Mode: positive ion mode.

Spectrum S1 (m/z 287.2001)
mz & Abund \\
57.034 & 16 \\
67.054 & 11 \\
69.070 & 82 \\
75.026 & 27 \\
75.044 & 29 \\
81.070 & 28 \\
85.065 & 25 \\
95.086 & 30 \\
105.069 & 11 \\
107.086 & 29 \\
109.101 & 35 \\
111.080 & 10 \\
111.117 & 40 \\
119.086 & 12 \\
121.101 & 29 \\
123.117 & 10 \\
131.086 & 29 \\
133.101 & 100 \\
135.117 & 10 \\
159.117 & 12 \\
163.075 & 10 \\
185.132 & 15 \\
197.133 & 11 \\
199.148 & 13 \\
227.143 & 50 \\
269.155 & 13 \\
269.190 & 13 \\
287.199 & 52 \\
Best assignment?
Composition C19H27O2+; not identified further. Confidence 0.99. Eluted at 10.2 min.
Fragment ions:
  287.199: C19H27O2+ precursor
  269.190: C19H25O+ (loss of H2O)
  227.143: C16H19O+ (loss of C3H8O)
  199.148: C15H19+ (loss of C4H8O2)
  197.133: C15H17+ (loss of C4H10O2)
  185.132: C14H17+
  163.075: C10H11O2+
  159.117: C12H15+
  135.117: C10H15+
  133.101: C10H13+
  131.086: C10H11+
  123.117: C9H15+
  121.101: C9H13+
  119.086: C9H11+
  111.117: C8H15+
  111.080: C7H11O+
  109.101: C8H13+
  107.086: C8H11+
  105.069: C8H9+
  95.086: C7H11+
  85.065: C5H9O+
  81.070: C6H9+
  75.044: C3H7O2+
  69.070: C5H9+
  67.054: C5H7+
  57.034: C3H5O+

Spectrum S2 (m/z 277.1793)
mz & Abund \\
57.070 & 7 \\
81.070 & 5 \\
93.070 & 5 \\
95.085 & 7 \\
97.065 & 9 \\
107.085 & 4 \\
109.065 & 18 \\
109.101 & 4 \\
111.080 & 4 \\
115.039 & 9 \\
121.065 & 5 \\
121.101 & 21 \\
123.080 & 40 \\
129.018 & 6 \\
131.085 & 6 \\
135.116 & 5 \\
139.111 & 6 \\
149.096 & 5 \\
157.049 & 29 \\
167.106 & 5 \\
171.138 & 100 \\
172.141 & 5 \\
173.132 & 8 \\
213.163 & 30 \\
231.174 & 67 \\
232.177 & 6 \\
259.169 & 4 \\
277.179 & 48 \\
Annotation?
Composition C17H25O3+; not identified further. Confidence 1.00. Eluted at 10.2 min.
Fragment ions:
  277.179: C17H25O3+ precursor
  231.174: C16H23O+ (loss of CH2O2)
  213.163: C16H21+ (loss of CH2O2 + H2O)
  173.132: C13H17+
  171.138: C10H19O2+
  167.106: C10H15O2+
  149.096: C10H13O+
  139.111: C9H15O+
  135.116: C10H15+
  131.085: C10H11+
  123.080: C8H11O+
  121.101: C9H13+
  121.065: C8H9O+
  115.039: C5H7O3+
  111.080: C7H11O+
  109.101: C8H13+
  109.065: C7H9O+
  107.085: C8H11+
  97.065: C6H9O+
  95.085: C7H11+
  93.070: C7H9+
  81.070: C6H9+
  57.070: C4H9+

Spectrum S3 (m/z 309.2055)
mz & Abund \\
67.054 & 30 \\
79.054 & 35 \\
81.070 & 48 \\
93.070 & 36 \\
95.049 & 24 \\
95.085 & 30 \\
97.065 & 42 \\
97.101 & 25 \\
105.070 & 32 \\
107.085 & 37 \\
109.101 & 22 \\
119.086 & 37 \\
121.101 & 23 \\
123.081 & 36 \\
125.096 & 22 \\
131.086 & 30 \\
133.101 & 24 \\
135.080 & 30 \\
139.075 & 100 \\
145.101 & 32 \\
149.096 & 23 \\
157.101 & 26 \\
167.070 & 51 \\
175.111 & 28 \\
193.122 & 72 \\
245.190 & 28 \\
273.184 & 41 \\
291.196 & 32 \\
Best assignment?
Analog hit: FA 18:3;O2 | [M+H-H2O]+ | delta +15.9949 | +O. 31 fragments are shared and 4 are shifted. Ion formula C18H29O4+. Treat the relationship as a lead only. Eluted at 10.2 min.
Fragment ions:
  291.196: C18H27O3+ (loss of H2O)
  193.122: C12H17O2+
  175.111: C12H15O+
  157.101: C12H13+
  149.096: C10H13O+
  145.101: C11H13+
  139.075: C8H11O2+
  135.080: C9H11O+
  133.101: C10H13+
  131.086: C10H11+
  125.096: C8H13O+
  123.081: C8H11O+
  121.101: C9H13+
  119.086: C9H11+
  109.101: C8H13+
  107.085: C8H11+
  105.070: C8H9+
  97.101: C7H13+
  97.065: C6H9O+
  95.085: C7H11+
  95.049: C6H7O+
  93.070: C7H9+
  81.070: C6H9+
  79.054: C6H7+
  67.054: C5H7+

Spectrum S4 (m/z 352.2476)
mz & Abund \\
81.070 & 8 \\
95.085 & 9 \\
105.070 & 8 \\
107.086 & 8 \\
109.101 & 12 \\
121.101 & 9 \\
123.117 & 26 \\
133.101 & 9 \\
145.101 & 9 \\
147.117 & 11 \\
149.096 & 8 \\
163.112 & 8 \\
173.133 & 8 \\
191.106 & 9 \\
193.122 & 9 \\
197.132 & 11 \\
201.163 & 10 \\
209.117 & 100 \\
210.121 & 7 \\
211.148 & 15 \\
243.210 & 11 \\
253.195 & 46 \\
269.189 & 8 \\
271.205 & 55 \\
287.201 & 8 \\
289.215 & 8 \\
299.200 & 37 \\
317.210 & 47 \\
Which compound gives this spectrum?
Ion C20H34NO4+, likely [M+NH4]+ of C20H30O4; structure open. Confidence 0.97. Eluted at 10.2 min.
Fragment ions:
  317.210: C20H29O3+ (loss of H2O + NH3)
  299.200: C20H27O2+ (loss of 2 H2O + NH3)
  289.215: C19H29O2+ (loss of CH5NO2)
  287.201: C19H27O2+ (loss of CH7NO2)
  271.205: C19H27O+ (loss of CH7NO3)
  269.189: C19H25O+ (loss of CH9NO3)
  253.195: C19H25+ (loss of CH9NO4)
  243.210: C18H27+
  209.117: C12H17O3+
  201.163: C15H21+
  193.122: C12H17O2+
  191.106: C12H15O2+
  173.133: C13H17+
  163.112: C11H15O+
  149.096: C10H13O+
  147.117: C11H15+
  145.101: C11H13+
  133.101: C10H13+
  123.117: C9H15+
  121.101: C9H13+
  109.101: C8H13+
  107.086: C8H11+
  105.070: C8H9+
  95.085: C7H11+
  81.070: C6H9+

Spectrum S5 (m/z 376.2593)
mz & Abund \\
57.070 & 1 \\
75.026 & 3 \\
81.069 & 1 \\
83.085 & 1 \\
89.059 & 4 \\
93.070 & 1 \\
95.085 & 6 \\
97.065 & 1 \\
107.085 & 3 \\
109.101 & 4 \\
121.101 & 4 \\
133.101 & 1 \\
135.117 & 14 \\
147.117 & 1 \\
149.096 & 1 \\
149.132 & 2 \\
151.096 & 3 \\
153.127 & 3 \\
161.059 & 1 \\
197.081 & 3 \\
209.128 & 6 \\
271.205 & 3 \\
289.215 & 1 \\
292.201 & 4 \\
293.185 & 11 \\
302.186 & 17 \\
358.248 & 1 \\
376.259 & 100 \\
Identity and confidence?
Ion C21H34N3O3+, likely [M+H]+ of C21H33N3O3; structure open. Confidence 0.94. Eluted at 10.4 min.
Chance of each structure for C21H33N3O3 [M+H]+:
  CC(C)(C)C(=O)Nc1cc(NC(=O)C(C)(C)C)cc(NC(=O)C(C)(C)C)c1: 39%
  N-[3,5-bis(2-methylbutanoylamino)phenyl]-2-methylbutanamide, CCC(C)C(=O)Nc1cc(NC(=O)C(C)CC)cc(NC(=O)C(C)CC)c1: 5%
  something else: 56%
Fragment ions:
  376.259: C21H34N3O3+ precursor
  358.248: C21H32N3O2+ (loss of H2O)
  302.186: C17H24N3O2+ (loss of C4H10O)
  293.185: C16H25N2O3+ (loss of C5H9N)
  292.201: C16H26N3O2+ (loss of C5H8O)
  289.215: C19H29O2+ (loss of C2H5N3O)
  271.205: C19H27O+
  209.128: C11H17N2O2+
  161.059: C10H9O2+
  153.127: C10H17O+
  149.132: C11H17+
  149.096: C10H13O+
  147.117: C11H15+
  135.117: C10H15+
  133.101: C10H13+
  121.101: C9H13+
  109.101: C8H13+
  107.085: C8H11+
  97.065: C6H9O+
  95.085: C7H11+
  93.070: C7H9+
  83.085: C6H11+
  81.069: C6H9+
  57.070: C4H9+

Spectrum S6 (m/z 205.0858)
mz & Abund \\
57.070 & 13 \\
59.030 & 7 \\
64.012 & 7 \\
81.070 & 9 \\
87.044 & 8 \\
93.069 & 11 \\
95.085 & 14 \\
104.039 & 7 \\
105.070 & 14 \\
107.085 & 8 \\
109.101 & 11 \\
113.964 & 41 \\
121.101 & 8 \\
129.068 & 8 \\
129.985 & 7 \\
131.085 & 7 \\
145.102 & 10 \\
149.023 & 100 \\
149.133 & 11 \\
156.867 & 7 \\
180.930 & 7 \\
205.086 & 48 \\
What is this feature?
Composition C12H13O3+; not identified further. Confidence 0.92. Eluted at 10.3 min.
Chance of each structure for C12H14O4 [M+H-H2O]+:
  Monobutyl phthalate, CCCCOC(=O)c1ccccc1C(=O)O: 19%
  something else: 81%
Fragment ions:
  205.086: C12H13O3+ precursor
  149.023: C8H5O3+ (loss of C4H8)
  131.085: C10H11+ (loss of C2H2O3)
  121.101: C9H13+ (loss of C3O3)
  107.085: C8H11+ (loss of C4H2O3)
  105.070: C8H9+
  93.069: C7H9+
  87.044: C4H7O2+
  81.070: C6H9+
  57.070: C4H9+

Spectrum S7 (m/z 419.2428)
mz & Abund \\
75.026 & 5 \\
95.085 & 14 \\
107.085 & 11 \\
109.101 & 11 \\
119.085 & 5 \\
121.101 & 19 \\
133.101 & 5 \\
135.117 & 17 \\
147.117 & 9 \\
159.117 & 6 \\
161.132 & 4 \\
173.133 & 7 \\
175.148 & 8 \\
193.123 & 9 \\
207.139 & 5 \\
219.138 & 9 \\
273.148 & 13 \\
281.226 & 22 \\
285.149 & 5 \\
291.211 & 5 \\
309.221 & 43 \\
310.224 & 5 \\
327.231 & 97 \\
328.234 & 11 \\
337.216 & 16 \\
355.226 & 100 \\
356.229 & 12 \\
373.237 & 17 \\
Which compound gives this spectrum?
Composition C24H35O6+; not identified further. Confidence 1.00. Eluted at 10.4 min.
Fragment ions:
  373.237: C23H33O4+ (loss of CH2O2)
  355.226: C23H31O3+ (loss of CH2O2 + H2O)
  337.216: C23H29O2+ (loss of CH6O4)
  327.231: C22H31O2+ (loss of C2H4O4)
  309.221: C22H29O+
  291.211: C22H27+
  285.149: C18H21O3+
  281.226: C21H29+
  273.148: C17H21O3+
  219.138: C14H19O2+
  207.139: C13H19O2+
  193.123: C12H17O2+
  175.148: C13H19+
  173.133: C13H17+
  161.132: C12H17+
  159.117: C12H15+
  147.117: C11H15+
  135.117: C10H15+
  133.101: C10H13+
  121.101: C9H13+
  119.085: C9H11+
  109.101: C8H13+
  107.085: C8H11+
  95.085: C7H11+

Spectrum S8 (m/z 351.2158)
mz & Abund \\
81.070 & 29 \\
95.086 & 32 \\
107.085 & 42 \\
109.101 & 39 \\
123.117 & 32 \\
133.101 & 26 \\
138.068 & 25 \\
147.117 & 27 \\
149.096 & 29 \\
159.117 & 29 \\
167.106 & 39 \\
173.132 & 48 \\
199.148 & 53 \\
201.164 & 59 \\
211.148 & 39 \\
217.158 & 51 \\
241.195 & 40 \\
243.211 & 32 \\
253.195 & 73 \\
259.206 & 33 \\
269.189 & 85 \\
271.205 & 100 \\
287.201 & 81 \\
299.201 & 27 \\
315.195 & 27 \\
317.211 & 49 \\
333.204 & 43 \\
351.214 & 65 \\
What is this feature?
Composition C20H31O5+; not identified further. Confidence 1.00. Eluted at 10.4 min.
Fragment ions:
  351.214: C20H31O5+ precursor
  333.204: C20H29O4+ (loss of H2O)
  315.195: C20H27O3+ (loss of 2 H2O)
  287.201: C19H27O2+ (loss of CH2O2 + H2O)
  271.205: C19H27O+ (loss of CH4O4)
  269.189: C19H25O+ (loss of CH6O4)
  259.206: C18H27O+ (loss of C2H4O4)
  253.195: C19H25+ (loss of CH6O5)
  243.211: C18H27+
  241.195: C18H25+
  217.158: C15H21O+
  201.164: C15H21+
  199.148: C15H19+
  173.132: C13H17+
  167.106: C10H15O2+
  159.117: C12H15+
  149.096: C10H13O+
  147.117: C11H15+
  138.068: C8H10O2+•
  133.101: C10H13+
  123.117: C9H15+
  109.101: C8H13+
  107.085: C8H11+
  95.086: C7H11+
  81.070: C6H9+

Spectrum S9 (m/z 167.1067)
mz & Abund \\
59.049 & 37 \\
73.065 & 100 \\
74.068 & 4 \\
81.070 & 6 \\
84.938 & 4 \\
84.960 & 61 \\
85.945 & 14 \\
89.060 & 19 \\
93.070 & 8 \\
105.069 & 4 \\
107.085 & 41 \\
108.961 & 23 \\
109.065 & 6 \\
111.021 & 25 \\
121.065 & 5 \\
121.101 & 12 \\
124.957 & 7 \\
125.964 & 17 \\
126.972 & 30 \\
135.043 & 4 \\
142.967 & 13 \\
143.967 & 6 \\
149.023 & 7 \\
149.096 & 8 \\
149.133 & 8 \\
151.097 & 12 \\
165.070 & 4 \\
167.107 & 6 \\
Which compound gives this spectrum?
Composition C10H15O2+; not identified further. Confidence 0.93. Eluted at 10.3 min.
Fragment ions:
  167.107: C10H15O2+ precursor
  149.096: C10H13O+ (loss of H2O)
  121.101: C9H13+ (loss of CH2O2)
  121.065: C8H9O+ (loss of C2H6O)
  109.065: C7H9O+ (loss of C3H6O)
  107.085: C8H11+ (loss of C2H4O2)
  105.069: C8H9+ (loss of C2H6O2)
  93.070: C7H9+ (loss of C3H6O2)
  81.070: C6H9+ (loss of C4H6O2)
  73.065: C4H9O+ (loss of C6H6O)
  59.049: C3H7O+

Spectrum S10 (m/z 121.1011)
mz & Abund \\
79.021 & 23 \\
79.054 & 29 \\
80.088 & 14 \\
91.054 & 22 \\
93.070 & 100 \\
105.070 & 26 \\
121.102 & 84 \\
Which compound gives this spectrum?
Composition C9H13+; not identified further. Confidence 1.00. Eluted at 10.4 min.
Fragment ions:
  121.102: C9H13+ precursor
  105.070: C8H9+ (loss of CH4)
  93.070: C7H9+ (loss of C2H4)
  91.054: C7H7+ (loss of C2H6)
  79.054: C6H7+ (loss of C3H6)

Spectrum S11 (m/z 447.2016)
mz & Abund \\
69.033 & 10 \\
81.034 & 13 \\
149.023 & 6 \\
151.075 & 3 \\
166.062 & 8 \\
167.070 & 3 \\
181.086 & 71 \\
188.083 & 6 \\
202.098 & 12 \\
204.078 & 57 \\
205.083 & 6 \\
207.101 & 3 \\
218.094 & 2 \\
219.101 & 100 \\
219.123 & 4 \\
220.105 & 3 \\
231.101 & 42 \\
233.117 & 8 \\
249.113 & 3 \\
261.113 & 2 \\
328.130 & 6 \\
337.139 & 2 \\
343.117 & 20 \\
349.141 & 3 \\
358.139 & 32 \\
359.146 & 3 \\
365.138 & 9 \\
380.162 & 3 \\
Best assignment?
Level 3: C24H30O8 | [M+H]+ | epiyangambin or isomer | COc1cc(C2OCC3C(c4cc(OC)c(OC)c(OC)c4)OCC23)cc(OC)c1OC. Compound class: Furanoid lignans. Eluted at 10.3 min.
Fragment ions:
  365.138: C22H21O5+ (loss of C2H10O3)
  358.139: C20H22O6+•
  349.141: C22H21O4+ (loss of C2H10O4)
  343.117: C19H19O6+
  261.113: C15H17O4+
  249.113: C14H17O4+
  233.117: C14H17O3+
  231.101: C14H15O3+
  219.101: C13H15O3+
  207.101: C12H15O3+
  204.078: C12H12O3+•
  202.098: C13H14O2+•
  181.086: C10H13O3+
  81.034: C5H5O+

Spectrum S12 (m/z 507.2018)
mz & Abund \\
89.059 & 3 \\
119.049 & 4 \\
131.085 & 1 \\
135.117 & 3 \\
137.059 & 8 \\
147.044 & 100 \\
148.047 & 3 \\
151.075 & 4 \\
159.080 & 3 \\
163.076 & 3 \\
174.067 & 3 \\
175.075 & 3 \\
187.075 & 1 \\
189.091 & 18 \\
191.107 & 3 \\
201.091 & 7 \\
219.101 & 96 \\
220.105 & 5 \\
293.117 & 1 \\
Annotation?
[M+H]+ of Lariciresinol p-coumarate (C29H30O8); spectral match. COc1cc(CC2COC(c3ccc(O)c(OC)c3)C2COC(=O)C=Cc2ccc(O)cc2)ccc1O No standard was run, so an isomer is possible. Class: Lignans, neolignans and related compounds > Furanoid lignans. Eluted at 10.3 min.
Fragment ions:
  219.101: C13H15O3+
  201.091: C13H13O2+
  189.091: C12H13O2+
  187.075: C12H11O2+
  163.076: C10H11O2+
  159.080: C11H11O+
  151.075: C9H11O2+
  147.044: C9H7O2+ coumaroyl acylium
  137.059: C8H9O2+ (piece *Cc1ccc(O)c(OC)c1)
  131.085: C10H11+
  119.049: C8H7O+ (piece *C=Cc1ccc(O)cc1)

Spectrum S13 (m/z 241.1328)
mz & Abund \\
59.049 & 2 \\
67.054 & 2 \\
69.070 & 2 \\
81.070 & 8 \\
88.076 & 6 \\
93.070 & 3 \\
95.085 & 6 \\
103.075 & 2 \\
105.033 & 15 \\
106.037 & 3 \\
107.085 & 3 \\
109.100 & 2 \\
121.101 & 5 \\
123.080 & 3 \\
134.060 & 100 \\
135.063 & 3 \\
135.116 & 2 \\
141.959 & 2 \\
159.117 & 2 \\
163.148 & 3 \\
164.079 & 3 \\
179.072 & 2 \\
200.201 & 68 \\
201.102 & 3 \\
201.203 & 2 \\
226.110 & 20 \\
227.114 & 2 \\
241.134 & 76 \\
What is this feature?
Ion C15H17N2O+, likely [M+H]+ of C15H16N2O; structure open. Class: Benzene and substituted derivatives. Confidence 0.97. Eluted at 10.2 min.
Chance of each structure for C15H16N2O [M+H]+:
  bis[4-(methylamino)phenyl]methanone, CNc1ccc(C(=O)c2ccc(NC)cc2)cc1: 35%
  1,3-Dimethyl-1,3-diphenylurea, CN(C(=O)N(C)c1ccccc1)c1ccccc1: 12%
  something else: 53%
Fragment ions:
  241.134: C15H17N2O+ precursor
  226.110: C14H14N2O+•
  134.060: C8H8NO+
  121.101: C9H13+
  105.033: C7H5O+
  95.085: C7H11+
  88.076: C4H10NO+
  81.070: C6H9+

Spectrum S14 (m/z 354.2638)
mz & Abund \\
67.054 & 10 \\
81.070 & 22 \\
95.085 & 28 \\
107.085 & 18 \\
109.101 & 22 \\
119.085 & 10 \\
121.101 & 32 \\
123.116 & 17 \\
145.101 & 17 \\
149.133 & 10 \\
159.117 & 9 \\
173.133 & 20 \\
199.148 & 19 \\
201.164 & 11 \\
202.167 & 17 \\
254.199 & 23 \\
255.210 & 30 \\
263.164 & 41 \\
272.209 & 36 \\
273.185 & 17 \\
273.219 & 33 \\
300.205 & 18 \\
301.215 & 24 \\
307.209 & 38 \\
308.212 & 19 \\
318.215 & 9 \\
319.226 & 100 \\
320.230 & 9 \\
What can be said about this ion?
Ion C20H36NO4+, likely [M+NH4]+ of C20H32O4; structure open. Confidence 0.96. Eluted at 10.4 min.
Fragment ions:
  319.226: C20H31O3+ (loss of H2O + NH3)
  301.215: C20H29O2+ (loss of 2 H2O + NH3)
  273.219: C19H29O+ (loss of CH7NO3)
  273.185: C18H25O2+ (loss of C2H11NO2)
  255.210: C19H27+ (loss of CH9NO4)
  173.133: C13H17+
  159.117: C12H15+
  149.133: C11H17+
  145.101: C11H13+
  123.116: C9H15+
  121.101: C9H13+
  119.085: C9H11+
  109.101: C8H13+
  107.085: C8H11+
  95.085: C7H11+
  81.070: C6H9+
  67.054: C5H7+

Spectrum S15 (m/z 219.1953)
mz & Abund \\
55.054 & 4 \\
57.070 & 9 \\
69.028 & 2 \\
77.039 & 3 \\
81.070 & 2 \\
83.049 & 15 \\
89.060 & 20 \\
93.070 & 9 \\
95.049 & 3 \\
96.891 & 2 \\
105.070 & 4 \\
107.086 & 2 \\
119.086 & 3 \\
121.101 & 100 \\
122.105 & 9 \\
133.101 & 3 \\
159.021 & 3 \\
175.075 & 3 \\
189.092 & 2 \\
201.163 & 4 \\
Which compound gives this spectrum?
Ion C12H27O3+, likely [M+H]+ of C12H26O3; structure open. Confidence 0.94. Eluted at 10.4 min.
Chance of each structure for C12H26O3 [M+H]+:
  8,8-Dimethoxy-2,6-dimethyl-2-octanol, COC(CC(C)CCCC(C)(C)O)OC: 19%
  something else: 81%
Fragment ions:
  121.101: C9H13+ (loss of C3H14O3)
  93.070: C7H9+
  83.049: C5H7O+
  57.070: C4H9+

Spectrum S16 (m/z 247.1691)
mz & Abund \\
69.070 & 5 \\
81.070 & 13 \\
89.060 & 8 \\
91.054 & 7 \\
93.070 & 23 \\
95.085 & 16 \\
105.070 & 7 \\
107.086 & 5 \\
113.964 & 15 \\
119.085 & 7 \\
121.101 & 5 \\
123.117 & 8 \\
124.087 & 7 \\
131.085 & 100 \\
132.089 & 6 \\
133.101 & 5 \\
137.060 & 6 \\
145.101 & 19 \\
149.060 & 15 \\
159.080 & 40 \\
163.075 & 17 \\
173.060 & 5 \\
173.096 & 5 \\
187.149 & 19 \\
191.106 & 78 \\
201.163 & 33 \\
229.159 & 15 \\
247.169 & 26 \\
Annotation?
Composition C16H23O2+; not identified further. Confidence 1.00. Eluted at 10.3 min.
Fragment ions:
  247.169: C16H23O2+ precursor
  229.159: C16H21O+ (loss of H2O)
  201.163: C15H21+ (loss of CH2O2)
  191.106: C12H15O2+ (loss of C4H8)
  187.149: C14H19+ (loss of C2H4O2)
  173.096: C12H13O+ (loss of C4H10O)
  163.075: C10H11O2+ (loss of C6H12)
  159.080: C11H11O+ (loss of C5H12O)
  149.060: C9H9O2+ (loss of C7H14)
  145.101: C11H13+
  137.060: C8H9O2+
  133.101: C10H13+
  131.085: C10H11+
  123.117: C9H15+
  121.101: C9H13+
  119.085: C9H11+
  107.086: C8H11+
  105.070: C8H9+
  95.085: C7H11+
  93.070: C7H9+
  91.054: C7H7+
  81.070: C6H9+
  69.070: C5H9+

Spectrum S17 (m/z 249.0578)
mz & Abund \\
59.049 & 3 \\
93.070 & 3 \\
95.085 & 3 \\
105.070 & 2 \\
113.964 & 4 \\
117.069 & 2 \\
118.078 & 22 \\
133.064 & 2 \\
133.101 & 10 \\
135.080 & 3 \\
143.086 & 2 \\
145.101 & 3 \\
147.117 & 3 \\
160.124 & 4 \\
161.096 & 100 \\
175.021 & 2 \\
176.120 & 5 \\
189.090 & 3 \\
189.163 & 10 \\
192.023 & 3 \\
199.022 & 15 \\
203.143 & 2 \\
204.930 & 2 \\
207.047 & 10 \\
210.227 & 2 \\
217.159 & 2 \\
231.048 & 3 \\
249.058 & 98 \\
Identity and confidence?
Precursor ion composition C13H13O3S+; no structure assigned. Eluted at 10.2 min.
Fragment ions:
  249.058: C13H13O3S+ precursor
  207.047: C11H11O2S+ (loss of C2H2O)
  199.022: C12H7OS+ (loss of CH6O2)
  161.096: C11H13O+ (loss of C2O2S)
  133.101: C10H13+
  118.078: C9H10+•

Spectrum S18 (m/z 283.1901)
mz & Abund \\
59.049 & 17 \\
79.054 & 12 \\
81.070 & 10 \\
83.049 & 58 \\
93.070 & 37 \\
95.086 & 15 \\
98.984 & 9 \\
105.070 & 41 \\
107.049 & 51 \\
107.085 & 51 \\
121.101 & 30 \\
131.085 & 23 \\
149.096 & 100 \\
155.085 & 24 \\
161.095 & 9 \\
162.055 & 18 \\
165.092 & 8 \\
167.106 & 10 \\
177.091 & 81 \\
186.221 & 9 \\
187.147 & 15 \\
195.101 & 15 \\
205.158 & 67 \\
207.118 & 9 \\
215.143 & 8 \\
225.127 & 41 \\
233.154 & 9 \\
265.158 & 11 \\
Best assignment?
Ion C16H27O4+, likely [M+H]+ of C16H26O4; structure open. Confidence 0.95. Eluted at 10.3 min.
Fragment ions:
  233.154: C15H21O2+ (loss of CH6O2)
  215.143: C15H19O+ (loss of CH8O3)
  205.158: C14H21O+ (loss of C2H6O3)
  195.101: C11H15O3+ (loss of C5H12O)
  187.147: C14H19+ (loss of C2H8O4)
  167.106: C10H15O2+
  165.092: C10H13O2+
  155.085: C12H11+
  149.096: C10H13O+
  131.085: C10H11+
  121.101: C9H13+
  107.085: C8H11+
  107.049: C7H7O+
  105.070: C8H9+
  95.086: C7H11+
  93.070: C7H9+
  83.049: C5H7O+
  81.070: C6H9+
  79.054: C6H7+
  59.049: C3H7O+

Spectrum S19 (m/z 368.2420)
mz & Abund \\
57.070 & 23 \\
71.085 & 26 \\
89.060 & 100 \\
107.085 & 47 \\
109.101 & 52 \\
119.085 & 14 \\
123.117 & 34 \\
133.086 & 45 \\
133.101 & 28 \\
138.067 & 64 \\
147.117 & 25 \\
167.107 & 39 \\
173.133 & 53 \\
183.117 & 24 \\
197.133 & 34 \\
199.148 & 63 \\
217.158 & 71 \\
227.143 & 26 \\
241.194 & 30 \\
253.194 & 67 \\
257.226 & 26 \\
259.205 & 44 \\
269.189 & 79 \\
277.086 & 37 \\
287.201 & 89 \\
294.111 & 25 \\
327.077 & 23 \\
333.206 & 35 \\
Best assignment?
Ion C20H34NO5+, likely [M+NH4]+ of C20H30O5; structure open. Confidence 0.99. Eluted at 10.4 min.
Chance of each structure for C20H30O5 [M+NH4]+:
  CC1C(=O)C23CC(O)C4C(C)(C(=O)O)CCCC4(C)C2(O)CCC1C3: 16%
  CC(C)C1(OO)C=C2C(=O)CC3C(C)(C(=O)O)CCCC3(C)C2CC1: 12%
  CC(C)C12CCC3(OO1)C(=CCC1C(C)(C(=O)O)CCCC13C)C2O: 6%
  something else: 66%
Fragment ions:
  333.206: C20H29O4+ (loss of H2O + NH3)
  287.201: C19H27O2+ (loss of CH7NO3)
  269.189: C19H25O+ (loss of CH9NO4)
  259.205: C18H27O+
  257.226: C19H29+
  253.194: C19H25+
  241.194: C18H25+
  217.158: C15H21O+
  199.148: C15H19+
  197.133: C15H17+
  183.117: C14H15+
  173.133: C13H17+
  167.107: C10H15O2+
  147.117: C11H15+
  138.067: C8H10O2+•
  133.101: C10H13+
  123.117: C9H15+
  119.085: C9H11+
  109.101: C8H13+
  107.085: C8H11+
  71.085: C5H11+
  57.070: C4H9+

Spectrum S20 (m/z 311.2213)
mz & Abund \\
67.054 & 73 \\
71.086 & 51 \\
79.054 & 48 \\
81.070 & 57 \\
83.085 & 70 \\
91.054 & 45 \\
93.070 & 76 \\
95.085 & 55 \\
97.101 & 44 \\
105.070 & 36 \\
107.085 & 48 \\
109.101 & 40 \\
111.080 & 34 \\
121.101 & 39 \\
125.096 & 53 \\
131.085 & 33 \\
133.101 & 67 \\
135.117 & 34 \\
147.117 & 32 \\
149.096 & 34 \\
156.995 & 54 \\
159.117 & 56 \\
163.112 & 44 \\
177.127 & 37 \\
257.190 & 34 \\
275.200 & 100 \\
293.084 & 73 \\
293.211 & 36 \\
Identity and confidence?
Composition C18H31O4+; not identified further. Confidence 1.00. Eluted at 10.4 min.
Fragment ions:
  293.211: C18H29O3+ (loss of H2O)
  275.200: C18H27O2+ (loss of 2 H2O)
  257.190: C18H25O+ (loss of 3 H2O)
  177.127: C12H17O+
  163.112: C11H15O+
  159.117: C12H15+
  149.096: C10H13O+
  147.117: C11H15+
  135.117: C10H15+
  133.101: C10H13+
  131.085: C10H11+
  125.096: C8H13O+
  121.101: C9H13+
  111.080: C7H11O+
  109.101: C8H13+
  107.085: C8H11+
  105.070: C8H9+
  97.101: C7H13+
  95.085: C7H11+
  93.070: C7H9+
  91.054: C7H7+
  83.085: C6H11+
  81.070: C6H9+
  79.054: C6H7+
  71.086: C5H11+
  67.054: C5H7+

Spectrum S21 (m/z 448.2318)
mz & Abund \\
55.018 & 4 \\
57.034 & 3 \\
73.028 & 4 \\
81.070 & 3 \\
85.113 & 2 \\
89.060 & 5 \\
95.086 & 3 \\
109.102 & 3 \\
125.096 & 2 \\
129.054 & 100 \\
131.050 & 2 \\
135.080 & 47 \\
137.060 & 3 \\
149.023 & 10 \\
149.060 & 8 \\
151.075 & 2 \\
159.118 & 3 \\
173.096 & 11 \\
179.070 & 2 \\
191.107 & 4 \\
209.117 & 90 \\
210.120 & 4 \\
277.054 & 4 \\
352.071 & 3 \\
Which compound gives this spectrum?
Ion C24H34NO7+, likely [M+NH4]+ of C24H30O7; structure open. Class: Benzene and substituted derivatives. Confidence 0.97. Eluted at 10.2 min.
Chance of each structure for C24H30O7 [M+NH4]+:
  C=CC(=O)OCC(O)COc1ccc(C(C)(C)c2ccc(OCC(O)CO)cc2)cc1 (in silico): 20%
  something else: 80%
Fragment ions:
  209.117: C12H17O3+
  173.096: C12H13O+
  149.060: C9H9O2+
  149.023: C8H5O3+
  135.080: C9H11O+
  129.054: C6H9O3+
  73.028: C3H5O2+
  55.018: C3H3O+

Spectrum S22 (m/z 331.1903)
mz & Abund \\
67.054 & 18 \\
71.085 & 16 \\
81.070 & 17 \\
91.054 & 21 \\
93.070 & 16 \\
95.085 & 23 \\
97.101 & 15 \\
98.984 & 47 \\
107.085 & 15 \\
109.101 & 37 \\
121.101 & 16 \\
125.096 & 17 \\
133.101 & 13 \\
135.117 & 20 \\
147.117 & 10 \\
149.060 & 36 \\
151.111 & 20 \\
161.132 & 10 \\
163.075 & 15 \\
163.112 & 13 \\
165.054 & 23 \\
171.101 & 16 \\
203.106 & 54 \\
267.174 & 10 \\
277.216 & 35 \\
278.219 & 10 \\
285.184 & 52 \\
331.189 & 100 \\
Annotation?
Composition C20H27O4+; not identified further. Confidence 1.00. Eluted at 10.4 min.
Fragment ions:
  331.189: C20H27O4+ precursor
  285.184: C19H25O2+ (loss of CH2O2)
  267.174: C19H23O+ (loss of CH2O2 + H2O)
  203.106: C13H15O2+
  171.101: C9H15O3+
  165.054: C9H9O3+
  163.112: C11H15O+
  163.075: C10H11O2+
  161.132: C12H17+
  151.111: C10H15O+
  149.060: C9H9O2+
  147.117: C11H15+
  135.117: C10H15+
  133.101: C10H13+
  125.096: C8H13O+
  121.101: C9H13+
  109.101: C8H13+
  107.085: C8H11+
  97.101: C7H13+
  95.085: C7H11+
  93.070: C7H9+
  91.054: C7H7+
  81.070: C6H9+
  71.085: C5H11+
  67.054: C5H7+

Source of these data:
The study covers: Bacteria, Fungi
Instrument: Q Exactive Plus
Sample metadata: material: wood shavings extract; method: reverse phase LC-MS/MS, Q Exactive Plus; extract: 50% methanol soak
Study: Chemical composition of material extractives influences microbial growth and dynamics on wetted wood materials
Tags: metabolomics, built environment, wood
